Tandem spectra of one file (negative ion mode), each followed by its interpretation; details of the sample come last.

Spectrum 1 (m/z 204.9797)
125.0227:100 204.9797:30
C6H5O6S-; most likely C6H6O6S as [M-H]-. No structure assigned. Confidence 0.96. RT = 1.0 min Collision energy 30.
Assigned peaks: 125.0227: C6H5O3- (SO3 lost); 204.9797: C6H5O6S- precursor

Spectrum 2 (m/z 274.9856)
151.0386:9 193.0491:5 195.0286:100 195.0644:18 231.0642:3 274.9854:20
C9H7O8S-; most likely C9H8O8S as [M-H]-. No structure assigned. Confidence 0.99. RT = 1.3 min Collision energy 30.
Chance of each structure for C9H8O8S [M-H]-: 0.13 3-[4-hydroxy-3-(sulfooxy)phenyl]-2-oxopropanoic acid, O=C(O)C(=O)Cc1ccc(O)c(OS(=O)(=O)O)c1; 0.03 3-(4,5-dihydroxy-2-sulfooxyphenyl)prop-2-enoic acid, O=C(O)C=Cc1cc(O)c(O)cc1OS(=O)(=O)O; 0.84 other
Assigned peaks: 151.0386: C8H7O3-; 195.0286: C9H7O5- (SO3 lost); 274.9854: C9H7O8S- precursor

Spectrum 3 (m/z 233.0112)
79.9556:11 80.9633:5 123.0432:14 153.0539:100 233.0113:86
The ion is C8H9O6S-. Likely class: Organic sulfuric acids and derivatives. Confidence 1.00. RT = 1.3 min Collision energy 30.
Assigned peaks: 123.0432: C7H7O2-; 153.0539: C8H9O3- (SO3 lost); 233.0113: C8H9O6S- precursor

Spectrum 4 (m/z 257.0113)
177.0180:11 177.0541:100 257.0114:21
C10H9O6S-; most likely C10H10O6S as [M-H]-. No structure assigned. Confidence 0.99. RT = 1.0 min Collision energy 30.
Assigned peaks: 177.0180: C9H5O4- (CH4O2S lost); 177.0541: C10H9O3- (SO3 lost); 257.0114: C10H9O6S- precursor

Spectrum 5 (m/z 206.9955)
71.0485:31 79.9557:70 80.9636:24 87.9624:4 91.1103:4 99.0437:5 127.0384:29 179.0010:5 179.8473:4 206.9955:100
C6H7O6S-; most likely C6H8O6S as [M-H]-. No structure assigned. Confidence 0.98. RT = 1.4 min Collision energy 30.
Chance of each structure for C6H8O6S [M-H]-: 0.34 furaneol sulfate, CC1=C(OS(=O)(=O)O)C(=O)C(C)O1; 0.05 4.5-Dimethyl-3-hydroxy-2,5-dihydrofuran-2-one sulfate, CC1=C(OS(=O)(=O)O)C(=O)OC1C; 0.61 other
Assigned peaks: 71.0485: C4H7O-; 80.9636: HO3S-; 99.0437: C5H7O2-; 127.0384: C6H7O3- (SO3 lost); 179.0010: C5H7O5S- (CO lost); 206.9955: C6H7O6S- precursor

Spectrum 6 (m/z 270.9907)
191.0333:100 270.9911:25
The ion is C10H7O7S-. Confidence 0.97. RT = 1.2 min Collision energy 30.
Assigned peaks: 191.0333: C10H7O4- (SO3 lost); 270.9911: C10H7O7S- precursor

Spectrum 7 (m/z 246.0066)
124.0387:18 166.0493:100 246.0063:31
C8H8NO6S-; most likely C8H9NO6S as [M-H]-. No structure assigned. Likely class: Organic sulfuric acids and derivatives. Confidence 1.00. RT = 1.2 min Collision energy 30.
Assigned peaks: 124.0387: C6H6NO2-; 166.0493: C8H8NO3- (SO3 lost); 246.0063: C8H8NO6S- precursor

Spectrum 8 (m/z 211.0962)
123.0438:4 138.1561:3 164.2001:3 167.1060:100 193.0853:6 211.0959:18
C11H15O4-; most likely C11H16O4 as [M-H]-. No structure assigned. Confidence 0.82. RT = 1.2 min Collision energy 30.
Assigned peaks: 167.1060: C10H15O2- (CO2 lost); 193.0853: C11H13O3- (H2O lost); 211.0959: C11H15O4- precursor

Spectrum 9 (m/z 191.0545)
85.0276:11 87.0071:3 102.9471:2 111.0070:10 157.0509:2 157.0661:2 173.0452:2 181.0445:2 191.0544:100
The ion is C7H11O6-. Likely class: Organooxygen compounds. Confidence 1.00. RT = 1.0 min Collision energy 30.
Assigned peaks: 85.0276: C4H5O2-; 87.0071: C3H3O3-; 111.0070: C5H3O3- (C2H8O3 lost); 191.0544: C7H11O6- precursor

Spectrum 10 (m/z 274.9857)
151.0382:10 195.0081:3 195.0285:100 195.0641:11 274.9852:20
C9H7O8S-; most likely C9H8O8S as [M-H]-. No structure assigned. Confidence 1.00. RT = 1.2 min Collision energy 30.
Chance of each structure for C9H8O8S [M-H]-: 0.13 3-[4-hydroxy-3-(sulfooxy)phenyl]-2-oxopropanoic acid, O=C(O)C(=O)Cc1ccc(O)c(OS(=O)(=O)O)c1; 0.03 3-(4,5-dihydroxy-2-sulfooxyphenyl)prop-2-enoic acid, O=C(O)C=Cc1cc(O)c(O)cc1OS(=O)(=O)O; 0.84 other
Assigned peaks: 151.0382: C8H7O3-; 195.0285: C9H7O5- (SO3 lost); 274.9852: C9H7O8S- precursor

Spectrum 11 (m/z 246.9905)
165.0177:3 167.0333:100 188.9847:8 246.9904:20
C8H7O7S-; most likely C8H8O7S as [M-H]-. No structure assigned. Confidence 0.98. RT = 1.0 min Collision energy 30.
Chance of each structure for C8H8O7S [M-H]-: 0.09 O=C(O)COc1cccc(OS(=O)(=O)O)c1 (in silico); 0.03 O=C(CO)c1ccc(O)cc1OS(=O)(=O)O (in silico); 0.88 other
Assigned peaks: 167.0333: C8H7O4- (SO3 lost); 188.9847: C6H5O5S- (C2H2O2 lost); 246.9904: C8H7O7S- precursor

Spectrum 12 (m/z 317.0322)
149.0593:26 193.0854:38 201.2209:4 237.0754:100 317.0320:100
C12H13O8S-; most likely C12H14O8S as [M-H]-. No structure assigned. Confidence 0.99. RT = 1.2 min Collision energy 30.
Assigned peaks: 149.0593: C9H9O2-; 193.0854: C11H13O3-; 237.0754: C12H13O5- (SO3 lost); 317.0320: C12H13O8S- precursor

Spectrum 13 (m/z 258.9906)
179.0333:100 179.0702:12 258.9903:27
C9H7O7S-; most likely C9H8O7S as [M-H]-. No structure assigned. Confidence 0.98. RT = 0.9 min Collision energy 30.
Chance of each structure for C9H8O7S [M-H]-: 0.17 caffeic acid 3-sulfate, O=C(O)C=Cc1ccc(O)c(OS(=O)(=O)O)c1; 0.17 Caffeic acid 4-O-sulfate, O=C(O)C=Cc1ccc(OS(=O)(=O)O)c(O)c1; 0.66 other
Assigned peaks: 179.0333: C9H7O4- (SO3 lost); 258.9903: C9H7O7S- precursor

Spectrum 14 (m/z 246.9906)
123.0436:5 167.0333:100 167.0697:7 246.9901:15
C8H7O7S-; most likely C8H8O7S as [M-H]-. No structure assigned. Confidence 0.99. RT = 1.2 min Collision energy 30.
Chance of each structure for C8H8O7S [M-H]-: 0.12 2-[4-hydroxy-3-(sulfooxy)phenyl]acetic acid, O=C(O)Cc1ccc(O)c(OS(=O)(=O)O)c1; 0.07 vanillic acid sulfateacid lactone, COc1cc(C(=O)O)ccc1OS(=O)(=O)O; 0.05 4-methoxy-3-(sulfooxy)benzoic acid, COc1ccc(C(=O)O)cc1OS(=O)(=O)O; 0.76 other
Assigned peaks: 123.0436: C7H7O2-; 167.0333: C8H7O4- (SO3 lost); 246.9901: C8H7O7S- precursor

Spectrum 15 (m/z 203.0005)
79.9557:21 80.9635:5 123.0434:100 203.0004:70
C7H7O5S-; most likely C7H8O5S as [M-H]-. No structure assigned. Likely class: Organic sulfuric acids and derivatives. Confidence 1.00. RT = 1.0 min Collision energy 30.
Assigned peaks: 80.9635: HO3S-; 123.0434: C7H7O2- (SO3 lost); 203.0004: C7H7O5S- precursor

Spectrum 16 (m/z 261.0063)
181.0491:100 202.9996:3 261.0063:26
C9H9O7S-; most likely C9H10O7S as [M-H]-. No structure assigned. Confidence 0.90. RT = 1.2 min Collision energy 30.
Chance of each structure for C9H10O7S [M-H]-: 0.12 Dihydro caffeic acid 3-O-sulfate, O=C(O)CCc1ccc(O)c(OS(=O)(=O)O)c1; 0.03 (2-acetyl-3-hydroxy-5-methoxyphenyl) hydrogen sulfate, COc1cc(O)c(C(C)=O)c(OS(=O)(=O)O)c1; 0.85 other
Assigned peaks: 181.0491: C9H9O4- (SO3 lost); 261.0063: C9H9O7S- precursor

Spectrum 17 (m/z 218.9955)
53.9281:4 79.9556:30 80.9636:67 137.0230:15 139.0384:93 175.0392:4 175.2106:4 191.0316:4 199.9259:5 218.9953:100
C7H7O6S-; most likely C7H8O6S as [M-H]-. No structure assigned. Likely class: Organic sulfuric acids and derivatives. Confidence 0.93. RT = 1.3 min Collision energy 30.
Chance of each structure for C7H8O6S [M-H]-: 0.08 Methylpyrogallol sulfate 2, COc1cccc(OS(=O)(=O)O)c1O; 0.08 Methylpyrogallol sulfate 1, COc1cccc(O)c1OS(=O)(=O)O; 0.04 (4-hydroxy-2-methoxyphenyl) hydrogen sulfate, COc1cc(O)ccc1OS(=O)(=O)O; 0.04 2-methylpyrogallol sulfate, COc1c(O)cccc1OS(=O)(=O)O; 0.76 other
Assigned peaks: 80.9636: HO3S-; 137.0230: C7H5O3- (H2O3S lost); 139.0384: C7H7O3- (SO3 lost); 218.9953: C7H7O6S- precursor

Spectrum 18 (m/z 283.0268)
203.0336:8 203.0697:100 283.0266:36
C12H11O6S-; most likely C12H12O6S as [M-H]-. No structure assigned. Confidence 1.00. RT = 1.1 min Collision energy 30.
Assigned peaks: 203.0336: C11H7O4- (CH4O2S lost); 203.0697: C12H11O3- (SO3 lost); 283.0266: C12H11O6S- precursor

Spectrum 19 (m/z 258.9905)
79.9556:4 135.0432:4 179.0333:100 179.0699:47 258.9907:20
C9H7O7S-; most likely C9H8O7S as [M-H]-. No structure assigned. Confidence 0.99. RT = 1.0 min Collision energy 30.
Assigned peaks: 135.0432: C8H7O2-; 179.0333: C9H7O4- (SO3 lost); 258.9907: C9H7O7S- precursor

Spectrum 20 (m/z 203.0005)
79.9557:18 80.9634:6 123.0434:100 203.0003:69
C7H7O5S-; most likely C7H8O5S as [M-H]-. No structure assigned. Confidence 1.00. RT = 0.9 min Collision energy 30.
Assigned peaks: 80.9634: HO3S-; 123.0434: C7H7O2- (SO3 lost); 203.0003: C7H7O5S- precursor

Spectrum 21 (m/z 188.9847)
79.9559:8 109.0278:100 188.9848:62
C6H5O5S-; most likely C6H6O5S as [M-H]-. No structure assigned. Confidence 1.00. RT = 1.0 min Collision energy 30.
Chance of each structure for C6H6O5S [M-H]-: 0.33 Pyrocatechol sulfate, O=S(=O)(O)Oc1ccccc1O; 0.05 Quinol sulfate, O=S(=O)(O)Oc1ccc(O)cc1; 0.62 other
Assigned peaks: 109.0278: C6H5O2- (SO3 lost); 188.9848: C6H5O5S- precursor

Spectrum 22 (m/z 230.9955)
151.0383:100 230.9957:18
C8H7O6S-; most likely C8H8O6S as [M-H]-. No structure assigned. Confidence 1.00. RT = 1.1 min Collision energy 30.
Assigned peaks: 151.0383: C8H7O3- (SO3 lost); 230.9957: C8H7O6S- precursor

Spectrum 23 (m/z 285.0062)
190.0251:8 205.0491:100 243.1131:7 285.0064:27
C11H9O7S-; most likely C11H10O7S as [M-H]-. No structure assigned. Confidence 0.99. RT = 1.1 min Collision energy 30.
Assigned peaks: 205.0491: C11H9O4- (SO3 lost); 285.0064: C11H9O7S- precursor

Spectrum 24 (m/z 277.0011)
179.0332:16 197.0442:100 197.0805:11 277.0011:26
The ion is C9H9O8S-. Confidence 1.00. RT = 1.1 min Collision energy 30.
Assigned peaks: 179.0332: C9H7O4- (H2O4S lost); 197.0442: C9H9O5- (SO3 lost); 277.0011: C9H9O8S- precursor

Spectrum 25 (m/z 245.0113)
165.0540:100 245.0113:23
C9H9O6S-; most likely C9H10O6S as [M-H]-. No structure assigned. Confidence 0.99. RT = 0.9 min Collision energy 30.
Chance of each structure for C9H10O6S [M-H]-: 0.12 Paeonol sulfate, COc1ccc(C(C)=O)c(OS(=O)(=O)O)c1; 0.88 other
Assigned peaks: 165.0540: C9H9O3- (SO3 lost); 245.0113: C9H9O6S- precursor

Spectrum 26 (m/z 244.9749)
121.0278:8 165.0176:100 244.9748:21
C8H5O7S-; most likely C8H6O7S as [M-H]-. No structure assigned. Confidence 1.00. RT = 1.1 min Collision energy 30.
Chance of each structure for C8H6O7S [M-H]-: 0.06 3-sulfooxycarbonylbenzoic acid, O=C(O)c1cccc(C(=O)OS(=O)(=O)O)c1; 0.04 O=Cc1cc(OS(=O)(=O)O)cc(C(=O)O)c1 (in silico); 0.03 4-sulfooxycarbonylbenzoic acid, O=C(O)c1ccc(C(=O)OS(=O)(=O)O)cc1; 0.03 O=Cc1ccc(OS(=O)(=O)O)c(C(=O)O)c1 (in silico); 0.84 other
Assigned peaks: 121.0278: C7H5O2-; 165.0176: C8H5O4- (SO3 lost); 244.9748: C8H5O7S- precursor

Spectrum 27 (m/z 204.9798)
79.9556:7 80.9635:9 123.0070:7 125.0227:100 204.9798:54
C6H5O6S-; most likely C6H6O6S as [M-H]-. No structure assigned. Likely class: Organic sulfuric acids and derivatives. Confidence 0.99. RT = 1.2 min Collision energy 30.
Chance of each structure for C6H6O6S [M-H]-: 0.06 Pyrogallol-2-O-sulfate, O=S(=O)(O)Oc1c(O)cccc1O; 0.06 4-hydroxycatechol sulfate, O=S(=O)(O)Oc1cc(O)ccc1O; 0.04 Pyrogallol-1-O-sulphate, O=S(=O)(O)Oc1cccc(O)c1O; 0.04 (3,4-dihydroxyphenyl) hydrogen sulfate, O=S(=O)(O)Oc1ccc(O)c(O)c1 (in silico); 0.80 other
Assigned peaks: 80.9635: HO3S-; 125.0227: C6H5O3- (SO3 lost); 204.9798: C6H5O6S- precursor

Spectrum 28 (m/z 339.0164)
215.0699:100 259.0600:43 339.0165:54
C14H11O8S-; most likely C14H12O8S as [M-H]-. No structure assigned. Confidence 0.92. RT = 0.9 min Collision energy 30.
Chance of each structure for C14H12O8S [M-H]-: 0.09 CC1Cc2cc3cc(OS(=O)(=O)O)cc(O)c3c(O)c2C(=O)O1 (in silico); 0.04 CC(=O)c1c(C)cc2cc(C(=O)O)cc(OS(=O)(=O)O)c2c1O (in silico); 0.04 CC1Cc2cc3cc(O)cc(OS(=O)(=O)O)c3c(O)c2C(=O)O1 (in silico); 0.83 other
Assigned peaks: 215.0699: C13H11O3-; 259.0600: C14H11O5- (SO3 lost); 339.0165: C14H11O8S- precursor

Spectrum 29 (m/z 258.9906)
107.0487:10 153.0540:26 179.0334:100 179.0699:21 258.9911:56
C9H7O7S-; most likely C9H8O7S as [M-H]-. No structure assigned. Confidence 0.99. RT = 1.1 min Collision energy 30.
Assigned peaks: 107.0487: C7H7O-; 179.0334: C9H7O4- (SO3 lost); 258.9911: C9H7O7S- precursor

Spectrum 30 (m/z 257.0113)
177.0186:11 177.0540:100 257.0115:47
C10H9O6S-; most likely C10H10O6S as [M-H]-. No structure assigned. Confidence 0.77. RT = 1.0 min Collision energy 30.
Assigned peaks: 177.0186: C9H5O4- (CH4O2S lost); 177.0540: C10H9O3- (SO3 lost); 257.0115: C10H9O6S- precursor

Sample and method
Organism or sample type: Homo sapiens
Instrument: Thermo Q Exactive Plus Orbitrap
Time: time point 14
Material: jejunum lumen supernatant
Method: HILIC, negative mode
Run details: factor: Time point 14
Title: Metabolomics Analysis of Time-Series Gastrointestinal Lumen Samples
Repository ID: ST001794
